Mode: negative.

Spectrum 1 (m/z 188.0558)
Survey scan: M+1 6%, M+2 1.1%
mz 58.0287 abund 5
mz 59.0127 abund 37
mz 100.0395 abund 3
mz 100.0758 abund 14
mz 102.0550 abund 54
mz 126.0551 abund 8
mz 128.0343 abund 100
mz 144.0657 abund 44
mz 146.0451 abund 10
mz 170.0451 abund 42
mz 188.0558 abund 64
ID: Putatively N-acetyl-dl-glutamic acid (C7H11NO5, [M-H]-): CC(O)=NC(CCC(=O)O)C(=O)O. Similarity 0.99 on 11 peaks. tR 637 s. Energy setting: 30.
Peak formulas, by exact mass: m/z 58.0287 C2H4NO- | m/z 59.0127 C2H3O2- acetate or sugar cross-ring ion | m/z 100.0395 C4H6NO2- loss of C3H4O3 | m/z 100.0758 C5H10NO- loss of C2O4 | m/z 102.0550 C4H8NO2- loss of C3H2O3 | m/z 126.0551 C6H8NO2- loss of CH2O3 | m/z 128.0343 C5H6NO3- (*CC(N=C(C)O)C(=O)O) | m/z 144.0657 C6H10NO3- loss of CO2 | m/z 146.0451 C5H8NO4- loss of C2H2O | m/z 170.0451 C7H8NO4- loss of H2O | m/z 188.0558 C7H10NO5- (precursor)

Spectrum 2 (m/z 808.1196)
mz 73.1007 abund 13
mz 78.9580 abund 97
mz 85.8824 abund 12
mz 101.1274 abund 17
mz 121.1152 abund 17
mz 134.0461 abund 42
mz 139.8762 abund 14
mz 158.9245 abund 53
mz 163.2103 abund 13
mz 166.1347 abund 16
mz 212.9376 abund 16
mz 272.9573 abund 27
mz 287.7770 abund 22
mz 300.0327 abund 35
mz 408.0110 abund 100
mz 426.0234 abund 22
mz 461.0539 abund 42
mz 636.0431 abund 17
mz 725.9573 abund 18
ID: [M-H]- of C23H38N7O17P3S: Acetyl-CoA, CC(=O)SCCNC(=O)CCNC(=O)C(O)C(C)(C)COP(=O)(O)OP(=O)(O)OCC1OC(n2cnc3c(N)ncnc32)C(O)C1OP(=O)(O)O, or an isomer much like it. tR 638 s. Energy setting: 30.
Peak formulas, by exact mass: m/z 73.1007 C5H13- | m/z 78.9580 O3P- | m/z 134.0461 C5H4N5-
Candidates for C23H38N7O17P3S [M-H]-, with the chance of each: Acetyl-CoA, CC(=O)SCCNC(=O)CCNC(=O)C(O)C(C)(C)COP(=O)(O)OP(=O)(O)OCC1OC(n2cnc3c(N)ncnc32)C(O)C1OP(=O)(O)O, p=14% | CC(=O)SCCNC(=O)CCNC(=O)C(O)C(C)(C)COP(=O)(O)OP(=O)(O)OCC1OC(n2cnc3c(N)ncnc32)C(OP(=O)(O)O)C1O, p=12% | CC(C)(COP(=O)(O)OP(=O)(O)OCC1OC(n2cnc3c(N)ncnc32)C(O)C1OP(=O)(O)O)C(O)C(=O)NCCC(=O)NCCSCC=O, p=12% | not listed, p=62%

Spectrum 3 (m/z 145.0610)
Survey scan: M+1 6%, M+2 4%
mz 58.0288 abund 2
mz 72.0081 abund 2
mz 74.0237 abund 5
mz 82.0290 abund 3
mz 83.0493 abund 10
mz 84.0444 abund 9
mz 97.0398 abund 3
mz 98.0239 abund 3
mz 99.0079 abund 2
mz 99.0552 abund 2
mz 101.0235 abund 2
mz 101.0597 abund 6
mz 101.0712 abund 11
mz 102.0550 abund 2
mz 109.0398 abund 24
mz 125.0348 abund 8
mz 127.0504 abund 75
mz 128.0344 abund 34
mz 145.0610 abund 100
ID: Glutamine, C5H10N2O3, [M-H]-, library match (level 2). SMILES NC(=O)CCC(N)C(=O)O Could also be Ala-gly (CC(N)C(=O)NCC(=O)O). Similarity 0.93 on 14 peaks. tR 639 s. Energy setting: 30.
Peak formulas, by exact mass: m/z 72.0081 C2H2NO2- loss of C3H7NO | m/z 74.0237 C2H4NO2- loss of C3H5NO | m/z 84.0444 C4H6NO- loss of CH3NO2 | m/z 98.0239 C4H4NO2- loss of CH5NO | m/z 101.0712 C4H9N2O- loss of CO2 | m/z 109.0398 C5H5N2O- loss of 2 H2O | m/z 127.0504 C5H7N2O2- loss of H2O | m/z 128.0344 C5H6NO3- loss of NH3 | m/z 145.0610 C5H9N2O3- (precursor)

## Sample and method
Sample origin: Mus musculus
Acquired on: Thermo Q Exactive HF-X Orbitrap
Study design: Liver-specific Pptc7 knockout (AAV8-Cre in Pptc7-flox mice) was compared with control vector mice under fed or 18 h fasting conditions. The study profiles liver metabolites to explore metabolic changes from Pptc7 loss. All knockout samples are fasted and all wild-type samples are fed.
Extract: acetonitrile/methanol/water 4/4/2
Method: HILIC negative mode
Treatment: fed (control)
Material: Liver
Genotype: wild type
Title: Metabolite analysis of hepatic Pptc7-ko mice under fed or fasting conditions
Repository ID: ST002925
